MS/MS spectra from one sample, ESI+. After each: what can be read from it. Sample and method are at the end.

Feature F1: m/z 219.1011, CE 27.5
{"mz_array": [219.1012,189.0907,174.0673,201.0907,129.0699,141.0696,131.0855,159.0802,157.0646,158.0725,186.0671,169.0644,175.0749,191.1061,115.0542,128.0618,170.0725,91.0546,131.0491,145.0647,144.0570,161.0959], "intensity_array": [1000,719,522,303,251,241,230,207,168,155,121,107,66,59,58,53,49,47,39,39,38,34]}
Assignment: Composition C13H15O3+; not identified further. (p = 1.00).
Peak formulas, by exact mass: 91.0546: C7H7+; 115.0542: C9H7+; 129.0699: C10H9+; 131.0491: C9H7O+; 131.0855: C10H11+; 141.0696: C11H9+; 145.0647: C10H9O+; 157.0646: C11H9O+; 158.0725: C11H10O+•; 159.0802: C11H11O+; 161.0959: C11H13O+; 169.0644: C12H9O+; 174.0673: C11H10O2+•; 175.0749: C11H11O2+; 186.0671: C12H10O2+•; 189.0907: C12H13O2+; 191.1061: C12H15O2+; 201.0907: C13H13O2+; 219.1012: precursor

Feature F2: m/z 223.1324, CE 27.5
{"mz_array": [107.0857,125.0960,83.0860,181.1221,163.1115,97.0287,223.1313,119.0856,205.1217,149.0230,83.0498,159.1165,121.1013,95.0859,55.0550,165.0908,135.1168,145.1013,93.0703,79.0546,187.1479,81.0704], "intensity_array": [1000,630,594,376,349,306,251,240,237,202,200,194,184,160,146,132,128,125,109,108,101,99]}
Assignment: Composition C13H19O3+; not identified further. (p = 1.00).
Peak formulas, by exact mass: 55.0550: C4H7+; 79.0546: C6H7+; 81.0704: C6H9+; 83.0498: C5H7O+; 83.0860: C6H11+; 93.0703: C7H9+; 95.0859: C7H11+; 97.0287: C5H5O2+; 107.0857: C8H11+; 119.0856: C9H11+; 121.1013: C9H13+; 125.0960: C8H13O+; 135.1168: C10H15+; 145.1013: C11H13+; 159.1165: C12H15+; 163.1115: C11H15O+; 165.0908: C10H13O2+; 181.1221: C11H17O2+; 205.1217: C13H17O2+; 223.1313: precursor

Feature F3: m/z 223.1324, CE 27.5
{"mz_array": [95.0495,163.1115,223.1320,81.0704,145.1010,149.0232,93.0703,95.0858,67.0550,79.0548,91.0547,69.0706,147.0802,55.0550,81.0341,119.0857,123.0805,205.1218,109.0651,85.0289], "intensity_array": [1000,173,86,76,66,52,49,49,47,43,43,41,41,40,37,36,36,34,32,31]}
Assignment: Composition C13H19O3+; not identified further. (p = 0.99).
Peak formulas, by exact mass: 55.0550: C4H7+; 67.0550: C5H7+; 69.0706: C5H9+; 79.0548: C6H7+; 81.0704: C6H9+; 91.0547: C7H7+; 93.0703: C7H9+; 95.0495: C6H7O+; 95.0858: C7H11+; 145.1010: C11H13+; 147.0802: C10H11O+; 163.1115: C11H15O+; 223.1320: precursor

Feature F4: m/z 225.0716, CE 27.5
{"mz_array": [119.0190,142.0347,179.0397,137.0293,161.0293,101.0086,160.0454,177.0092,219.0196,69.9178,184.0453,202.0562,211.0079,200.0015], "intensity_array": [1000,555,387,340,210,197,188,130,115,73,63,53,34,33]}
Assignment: No annotation.

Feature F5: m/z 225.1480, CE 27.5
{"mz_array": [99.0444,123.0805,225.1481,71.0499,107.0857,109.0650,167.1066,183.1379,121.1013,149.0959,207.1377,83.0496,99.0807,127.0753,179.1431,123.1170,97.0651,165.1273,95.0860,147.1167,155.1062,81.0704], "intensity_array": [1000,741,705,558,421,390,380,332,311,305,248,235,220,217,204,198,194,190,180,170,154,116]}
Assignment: Composition C13H21O3+; not identified further. (p = 1.00).
Peak formulas, by exact mass: 71.0499: C4H7O+; 81.0704: C6H9+; 83.0496: C5H7O+; 95.0860: C7H11+; 97.0651: C6H9O+; 99.0444: C5H7O2+; 99.0807: C6H11O+; 107.0857: C8H11+; 109.0650: C7H9O+; 121.1013: C9H13+; 123.0805: C8H11O+; 123.1170: C9H15+; 127.0753: C7H11O2+; 147.1167: C11H15+; 149.0959: C10H13O+; 155.1062: C9H15O2+; 165.1273: C11H17O+; 167.1066: C10H15O2+; 179.1431: C12H19O+; 183.1379: C11H19O2+; 207.1377: C13H19O2+; 225.1481: precursor

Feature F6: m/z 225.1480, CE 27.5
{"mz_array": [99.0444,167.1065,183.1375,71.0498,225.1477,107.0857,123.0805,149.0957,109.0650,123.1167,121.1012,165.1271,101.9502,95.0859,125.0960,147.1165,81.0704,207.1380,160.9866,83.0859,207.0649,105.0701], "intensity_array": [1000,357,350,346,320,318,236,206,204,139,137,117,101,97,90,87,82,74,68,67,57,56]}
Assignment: Composition C13H21O3+; not identified further. (p = 1.00).
Peak formulas, by exact mass: 71.0498: C4H7O+; 81.0704: C6H9+; 83.0859: C6H11+; 95.0859: C7H11+; 99.0444: C5H7O2+; 105.0701: C8H9+; 107.0857: C8H11+; 109.0650: C7H9O+; 121.1012: C9H13+; 123.0805: C8H11O+; 123.1167: C9H15+; 125.0960: C8H13O+; 147.1165: C11H15+; 149.0957: C10H13O+; 165.1271: C11H17O+; 167.1065: C10H15O2+; 183.1375: C11H19O2+; 207.1380: C13H19O2+; 225.1477: precursor

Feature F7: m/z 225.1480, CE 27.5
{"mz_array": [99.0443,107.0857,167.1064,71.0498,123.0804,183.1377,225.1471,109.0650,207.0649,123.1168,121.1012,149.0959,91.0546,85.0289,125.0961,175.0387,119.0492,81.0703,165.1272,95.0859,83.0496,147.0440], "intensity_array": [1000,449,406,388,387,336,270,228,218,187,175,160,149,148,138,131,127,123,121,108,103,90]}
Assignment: Composition C13H21O3+; not identified further. (p = 1.00).
Peak formulas, by exact mass: 71.0498: C4H7O+; 81.0703: C6H9+; 83.0496: C5H7O+; 85.0289: C4H5O2+; 91.0546: C7H7+; 95.0859: C7H11+; 99.0443: C5H7O2+; 107.0857: C8H11+; 109.0650: C7H9O+; 119.0492: C8H7O+; 121.1012: C9H13+; 123.0804: C8H11O+; 123.1168: C9H15+; 125.0961: C8H13O+; 149.0959: C10H13O+; 165.1272: C11H17O+; 167.1064: C10H15O2+; 183.1377: C11H19O2+; 225.1471: precursor

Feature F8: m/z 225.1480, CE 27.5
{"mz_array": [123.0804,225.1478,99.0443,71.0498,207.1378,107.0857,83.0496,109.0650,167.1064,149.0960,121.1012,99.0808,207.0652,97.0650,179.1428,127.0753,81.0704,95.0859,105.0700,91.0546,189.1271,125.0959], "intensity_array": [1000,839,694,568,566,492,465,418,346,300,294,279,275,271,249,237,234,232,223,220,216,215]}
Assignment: Composition C13H21O3+; not identified further. (p = 1.00).
Peak formulas, by exact mass: 71.0498: C4H7O+; 81.0704: C6H9+; 83.0496: C5H7O+; 91.0546: C7H7+; 95.0859: C7H11+; 97.0650: C6H9O+; 99.0443: C5H7O2+; 99.0808: C6H11O+; 105.0700: C8H9+; 107.0857: C8H11+; 109.0650: C7H9O+; 121.1012: C9H13+; 123.0804: C8H11O+; 125.0959: C8H13O+; 127.0753: C7H11O2+; 149.0960: C10H13O+; 167.1064: C10H15O2+; 179.1428: C12H19O+; 189.1271: C13H17O+; 207.1378: C13H19O2+; 225.1478: precursor

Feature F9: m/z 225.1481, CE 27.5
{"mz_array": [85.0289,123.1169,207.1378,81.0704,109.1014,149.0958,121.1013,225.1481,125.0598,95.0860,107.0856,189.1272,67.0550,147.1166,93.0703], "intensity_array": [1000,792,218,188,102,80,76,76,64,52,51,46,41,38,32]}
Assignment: Composition C13H21O3+; not identified further. (p = 1.00).
Peak formulas, by exact mass: 67.0550: C5H7+; 81.0704: C6H9+; 85.0289: C4H5O2+; 95.0860: C7H11+; 107.0856: C8H11+; 109.1014: C8H13+; 121.1013: C9H13+; 123.1169: C9H15+; 125.0598: C7H9O2+; 149.0958: C10H13O+; 189.1272: C13H17O+; 207.1378: C13H19O2+; 225.1481: precursor

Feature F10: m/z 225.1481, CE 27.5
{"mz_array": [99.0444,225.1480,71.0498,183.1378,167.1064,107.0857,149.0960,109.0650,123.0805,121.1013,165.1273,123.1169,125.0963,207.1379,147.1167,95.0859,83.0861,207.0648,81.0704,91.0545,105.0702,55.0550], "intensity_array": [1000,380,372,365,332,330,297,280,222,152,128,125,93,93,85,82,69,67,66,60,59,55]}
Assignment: Composition C13H21O3+; not identified further. (p = 1.00).
Peak formulas, by exact mass: 55.0550: C4H7+; 71.0498: C4H7O+; 81.0704: C6H9+; 83.0861: C6H11+; 91.0545: C7H7+; 95.0859: C7H11+; 99.0444: C5H7O2+; 105.0702: C8H9+; 107.0857: C8H11+; 109.0650: C7H9O+; 121.1013: C9H13+; 123.0805: C8H11O+; 123.1169: C9H15+; 125.0963: C8H13O+; 147.1167: C11H15+; 149.0960: C10H13O+; 165.1273: C11H17O+; 167.1064: C10H15O2+; 183.1378: C11H19O2+; 207.1379: C13H19O2+; 225.1480: precursor

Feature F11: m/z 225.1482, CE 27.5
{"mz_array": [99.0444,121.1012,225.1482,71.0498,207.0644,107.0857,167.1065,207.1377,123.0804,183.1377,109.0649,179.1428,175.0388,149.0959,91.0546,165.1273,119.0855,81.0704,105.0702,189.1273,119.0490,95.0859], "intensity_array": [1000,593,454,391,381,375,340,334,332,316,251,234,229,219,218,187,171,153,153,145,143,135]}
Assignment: Composition C13H21O3+; not identified further. (p = 1.00).
Peak formulas, by exact mass: 71.0498: C4H7O+; 81.0704: C6H9+; 91.0546: C7H7+; 95.0859: C7H11+; 99.0444: C5H7O2+; 105.0702: C8H9+; 107.0857: C8H11+; 109.0649: C7H9O+; 119.0490: C8H7O+; 119.0855: C9H11+; 121.1012: C9H13+; 123.0804: C8H11O+; 149.0959: C10H13O+; 165.1273: C11H17O+; 167.1065: C10H15O2+; 179.1428: C12H19O+; 183.1377: C11H19O2+; 189.1273: C13H17O+; 207.1377: C13H19O2+; 225.1482: precursor

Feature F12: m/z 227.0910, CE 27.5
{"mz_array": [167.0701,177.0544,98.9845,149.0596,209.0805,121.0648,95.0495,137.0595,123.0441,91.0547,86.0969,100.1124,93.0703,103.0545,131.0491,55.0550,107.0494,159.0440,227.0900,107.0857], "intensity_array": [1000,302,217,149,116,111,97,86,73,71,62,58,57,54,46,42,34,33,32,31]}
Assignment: C11H15O5+; most likely C11H14O5 as [M+H]+. No structure assigned. (p = 0.94).
Peak formulas, by exact mass: 55.0550: C4H7+; 91.0547: C7H7+; 93.0703: C7H9+; 95.0495: C6H7O+; 103.0545: C8H7+; 121.0648: C8H9O+; 123.0441: C7H7O2+; 131.0491: C9H7O+; 137.0595: C8H9O2+; 149.0596: C9H9O2+; 167.0701: C9H11O3+; 177.0544: C10H9O3+; 209.0805: C11H13O4+; 227.0900: precursor

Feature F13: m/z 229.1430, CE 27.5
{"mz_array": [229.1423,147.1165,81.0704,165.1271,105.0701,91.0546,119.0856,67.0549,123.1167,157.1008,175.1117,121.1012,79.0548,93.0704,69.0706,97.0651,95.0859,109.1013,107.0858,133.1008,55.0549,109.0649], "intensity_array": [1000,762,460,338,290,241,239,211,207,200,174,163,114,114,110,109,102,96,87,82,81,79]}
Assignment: Lipid FA 12:2;O2 (C12H20O4, [M+H]+), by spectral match.
Peak formulas, by exact mass: 55.0549: C4H7+; 67.0549: C5H7+; 69.0706: C5H9+; 79.0548: C6H7+; 81.0704: C6H9+; 91.0546: C7H7+; 93.0704: C7H9+; 95.0859: C7H11+; 97.0651: C6H9O+; 105.0701: C8H9+; 107.0858: C8H11+; 109.0649: C7H9O+; 109.1013: C8H13+; 119.0856: C9H11+; 121.1012: C9H13+; 123.1167: C9H15+; 133.1008: C10H13+; 147.1165: C11H15+; 157.1008: C12H13+; 165.1271: C11H17O+; 175.1117: C12H15O+; 229.1423: precursor

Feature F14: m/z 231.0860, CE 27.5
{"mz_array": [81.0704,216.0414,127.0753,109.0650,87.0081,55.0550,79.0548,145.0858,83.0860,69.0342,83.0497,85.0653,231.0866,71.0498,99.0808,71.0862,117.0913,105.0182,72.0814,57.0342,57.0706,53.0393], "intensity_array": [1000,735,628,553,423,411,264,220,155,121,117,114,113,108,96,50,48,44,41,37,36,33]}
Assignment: Composition C10H15O6+; not identified further. (p = 0.99).
Peak formulas, by exact mass: 55.0550: C4H7+; 69.0342: C4H5O+; 71.0498: C4H7O+; 71.0862: C5H11+; 79.0548: C6H7+; 81.0704: C6H9+; 83.0497: C5H7O+; 83.0860: C6H11+; 85.0653: C5H9O+; 87.0081: C3H3O3+; 99.0808: C6H11O+; 105.0182: C3H5O4+; 109.0650: C7H9O+; 117.0913: C6H13O2+; 127.0753: C7H11O2+; 145.0858: C7H13O3+; 231.0866: precursor

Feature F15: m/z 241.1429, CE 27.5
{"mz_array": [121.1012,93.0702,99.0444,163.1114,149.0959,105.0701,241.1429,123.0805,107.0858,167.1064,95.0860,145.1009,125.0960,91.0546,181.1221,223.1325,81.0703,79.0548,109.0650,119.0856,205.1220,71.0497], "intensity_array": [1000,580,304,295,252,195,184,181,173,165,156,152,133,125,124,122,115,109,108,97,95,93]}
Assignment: C13H21O4+; most likely C13H20O4 as [M+H]+. No structure assigned. (p = 0.74).
Peak formulas, by exact mass: 71.0497: C4H7O+; 79.0548: C6H7+; 81.0703: C6H9+; 91.0546: C7H7+; 93.0702: C7H9+; 95.0860: C7H11+; 99.0444: C5H7O2+; 105.0701: C8H9+; 107.0858: C8H11+; 109.0650: C7H9O+; 119.0856: C9H11+; 121.1012: C9H13+; 123.0805: C8H11O+; 125.0960: C8H13O+; 145.1009: C11H13+; 149.0959: C10H13O+; 163.1114: C11H15O+; 167.1064: C10H15O2+; 181.1221: C11H17O2+; 205.1220: C13H17O2+; 223.1325: C13H19O3+; 241.1429: precursor

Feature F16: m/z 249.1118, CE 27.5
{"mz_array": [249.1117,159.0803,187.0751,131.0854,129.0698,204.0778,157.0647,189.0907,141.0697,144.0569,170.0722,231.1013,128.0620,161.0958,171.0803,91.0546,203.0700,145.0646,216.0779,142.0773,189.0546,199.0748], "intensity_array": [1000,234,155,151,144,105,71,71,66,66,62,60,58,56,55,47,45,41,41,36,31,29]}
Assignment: Composition C14H17O4+; not identified further. (p = 1.00).
Peak formulas, by exact mass: 91.0546: C7H7+; 128.0620: C10H8+•; 129.0698: C10H9+; 131.0854: C10H11+; 141.0697: C11H9+; 142.0773: C11H10+•; 144.0569: C10H8O+•; 145.0646: C10H9O+; 157.0647: C11H9O+; 159.0803: C11H11O+; 161.0958: C11H13O+; 170.0722: C12H10O+•; 171.0803: C12H11O+; 187.0751: C12H11O2+; 189.0546: C11H9O3+; 189.0907: C12H13O2+; 199.0748: C13H11O2+; 203.0700: C12H11O3+; 204.0778: C12H12O3+•; 216.0779: C13H12O3+•; 231.1013: C14H15O3+; 249.1117: precursor

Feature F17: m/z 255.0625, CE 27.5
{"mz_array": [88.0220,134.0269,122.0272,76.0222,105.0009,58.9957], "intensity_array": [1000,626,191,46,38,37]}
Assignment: No confident match or formula.

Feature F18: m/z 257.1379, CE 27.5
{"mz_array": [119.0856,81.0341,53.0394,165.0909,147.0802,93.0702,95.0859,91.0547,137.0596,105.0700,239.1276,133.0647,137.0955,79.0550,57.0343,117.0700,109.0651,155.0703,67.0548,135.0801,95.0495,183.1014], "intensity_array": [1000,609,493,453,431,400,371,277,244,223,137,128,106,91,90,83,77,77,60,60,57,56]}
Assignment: Composition C13H21O5+; not identified further. (p = 0.99).
Peak formulas, by exact mass: 53.0394: C4H5+; 57.0343: C3H5O+; 67.0548: C5H7+; 79.0550: C6H7+; 81.0341: C5H5O+; 91.0547: C7H7+; 93.0702: C7H9+; 95.0495: C6H7O+; 95.0859: C7H11+; 105.0700: C8H9+; 109.0651: C7H9O+; 117.0700: C9H9+; 119.0856: C9H11+; 133.0647: C9H9O+; 135.0801: C9H11O+; 137.0596: C8H9O2+; 137.0955: C9H13O+; 147.0802: C10H11O+; 155.0703: C8H11O3+; 165.0909: C10H13O2+; 183.1014: C10H15O3+; 239.1276: C13H19O4+

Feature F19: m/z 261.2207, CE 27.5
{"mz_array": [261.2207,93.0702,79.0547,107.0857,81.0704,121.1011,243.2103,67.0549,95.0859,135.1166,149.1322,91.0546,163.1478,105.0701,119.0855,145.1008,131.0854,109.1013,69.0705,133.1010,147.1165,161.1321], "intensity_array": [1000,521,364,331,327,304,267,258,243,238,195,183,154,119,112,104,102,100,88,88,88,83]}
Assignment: Composition C18H29O+; not identified further. (p = 1.00).
Peak formulas, by exact mass: 67.0549: C5H7+; 69.0705: C5H9+; 79.0547: C6H7+; 81.0704: C6H9+; 91.0546: C7H7+; 93.0702: C7H9+; 95.0859: C7H11+; 105.0701: C8H9+; 107.0857: C8H11+; 109.1013: C8H13+; 119.0855: C9H11+; 121.1011: C9H13+; 131.0854: C10H11+; 133.1010: C10H13+; 135.1166: C10H15+; 145.1008: C11H13+; 147.1165: C11H15+; 149.1322: C11H17+; 161.1321: C12H17+; 163.1478: C12H19+; 243.2103: C18H27+; 261.2207: precursor

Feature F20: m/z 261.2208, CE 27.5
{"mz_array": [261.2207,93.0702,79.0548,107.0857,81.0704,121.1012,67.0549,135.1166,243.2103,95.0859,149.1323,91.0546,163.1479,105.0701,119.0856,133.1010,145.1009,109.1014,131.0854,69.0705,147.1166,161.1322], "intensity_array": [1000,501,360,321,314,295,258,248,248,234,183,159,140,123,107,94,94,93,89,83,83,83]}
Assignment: Composition C18H29O+; not identified further. (p = 1.00).
Peak formulas, by exact mass: 67.0549: C5H7+; 69.0705: C5H9+; 79.0548: C6H7+; 81.0704: C6H9+; 91.0546: C7H7+; 93.0702: C7H9+; 95.0859: C7H11+; 105.0701: C8H9+; 107.0857: C8H11+; 109.1014: C8H13+; 119.0856: C9H11+; 121.1012: C9H13+; 131.0854: C10H11+; 133.1010: C10H13+; 135.1166: C10H15+; 145.1009: C11H13+; 147.1166: C11H15+; 149.1323: C11H17+; 161.1322: C12H17+; 163.1479: C12H19+; 243.2103: C18H27+; 261.2207: precursor

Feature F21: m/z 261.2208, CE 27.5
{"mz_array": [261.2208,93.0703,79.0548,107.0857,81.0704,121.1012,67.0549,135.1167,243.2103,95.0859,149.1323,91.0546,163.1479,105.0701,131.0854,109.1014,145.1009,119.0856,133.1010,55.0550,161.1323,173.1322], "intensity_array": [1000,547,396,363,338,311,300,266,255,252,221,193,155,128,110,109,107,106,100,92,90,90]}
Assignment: Composition C18H29O+; not identified further. (p = 1.00).
Peak formulas, by exact mass: 55.0550: C4H7+; 67.0549: C5H7+; 79.0548: C6H7+; 81.0704: C6H9+; 91.0546: C7H7+; 93.0703: C7H9+; 95.0859: C7H11+; 105.0701: C8H9+; 107.0857: C8H11+; 109.1014: C8H13+; 119.0856: C9H11+; 121.1012: C9H13+; 131.0854: C10H11+; 133.1010: C10H13+; 135.1167: C10H15+; 145.1009: C11H13+; 149.1323: C11H17+; 161.1323: C12H17+; 163.1479: C12H19+; 173.1322: C13H17+; 243.2103: C18H27+; 261.2208: precursor

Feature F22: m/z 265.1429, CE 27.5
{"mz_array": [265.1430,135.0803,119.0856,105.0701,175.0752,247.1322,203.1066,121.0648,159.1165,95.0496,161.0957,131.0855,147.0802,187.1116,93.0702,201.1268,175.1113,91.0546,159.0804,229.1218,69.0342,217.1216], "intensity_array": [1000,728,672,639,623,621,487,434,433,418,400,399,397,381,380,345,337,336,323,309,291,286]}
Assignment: Composition C15H21O4+; not identified further. (p = 1.00).
Peak formulas, by exact mass: 69.0342: C4H5O+; 91.0546: C7H7+; 93.0702: C7H9+; 95.0496: C6H7O+; 105.0701: C8H9+; 119.0856: C9H11+; 121.0648: C8H9O+; 131.0855: C10H11+; 135.0803: C9H11O+; 147.0802: C10H11O+; 159.0804: C11H11O+; 159.1165: C12H15+; 161.0957: C11H13O+; 175.0752: C11H11O2+; 175.1113: C12H15O+; 187.1116: C13H15O+; 201.1268: C14H17O+; 203.1066: C13H15O2+; 217.1216: C14H17O2+; 229.1218: C15H17O2+; 247.1322: C15H19O3+; 265.1430: precursor

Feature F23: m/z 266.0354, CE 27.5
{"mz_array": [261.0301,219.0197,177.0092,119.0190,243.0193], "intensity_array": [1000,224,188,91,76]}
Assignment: Unassigned.

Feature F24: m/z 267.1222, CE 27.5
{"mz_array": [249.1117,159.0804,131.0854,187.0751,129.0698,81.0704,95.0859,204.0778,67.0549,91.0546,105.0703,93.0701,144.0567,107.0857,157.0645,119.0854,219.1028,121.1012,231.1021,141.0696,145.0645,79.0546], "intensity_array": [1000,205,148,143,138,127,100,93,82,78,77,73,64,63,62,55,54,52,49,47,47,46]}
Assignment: C14H19O5+; most likely C14H18O5 as [M+H]+. No structure assigned. (p = 0.90).
Peak formulas, by exact mass: 67.0549: C5H7+; 79.0546: C6H7+; 81.0704: C6H9+; 91.0546: C7H7+; 93.0701: C7H9+; 95.0859: C7H11+; 105.0703: C8H9+; 107.0857: C8H11+; 119.0854: C9H11+; 121.1012: C9H13+; 129.0698: C10H9+; 131.0854: C10H11+; 141.0696: C11H9+; 145.0645: C10H9O+; 157.0645: C11H9O+; 159.0804: C11H11O+; 187.0751: C12H11O2+; 219.1028: C13H15O3+; 231.1021: C14H15O3+; 249.1117: C14H17O4+

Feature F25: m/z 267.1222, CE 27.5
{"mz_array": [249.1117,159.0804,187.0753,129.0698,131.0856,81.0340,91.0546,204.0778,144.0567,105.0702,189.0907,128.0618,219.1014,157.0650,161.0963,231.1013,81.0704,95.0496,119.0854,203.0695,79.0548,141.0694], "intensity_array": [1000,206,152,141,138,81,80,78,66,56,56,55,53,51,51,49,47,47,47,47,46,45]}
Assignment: C14H19O5+; most likely C14H18O5 as [M+H]+. No structure assigned. (p = 0.91).
Peak formulas, by exact mass: 79.0548: C6H7+; 81.0340: C5H5O+; 81.0704: C6H9+; 91.0546: C7H7+; 95.0496: C6H7O+; 105.0702: C8H9+; 119.0854: C9H11+; 129.0698: C10H9+; 131.0856: C10H11+; 141.0694: C11H9+; 157.0650: C11H9O+; 159.0804: C11H11O+; 161.0963: C11H13O+; 187.0753: C12H11O2+; 189.0907: C12H13O2+; 203.0695: C12H11O3+; 219.1014: C13H15O3+; 231.1013: C14H15O3+; 249.1117: C14H17O4+

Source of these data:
Species named by the depositors: Pithecellobium dulce
Mass spectrometer: Q Exactive
Dataset: Reference metabolome of Pithecellobium dulce, several tissues, redundant spectra removed
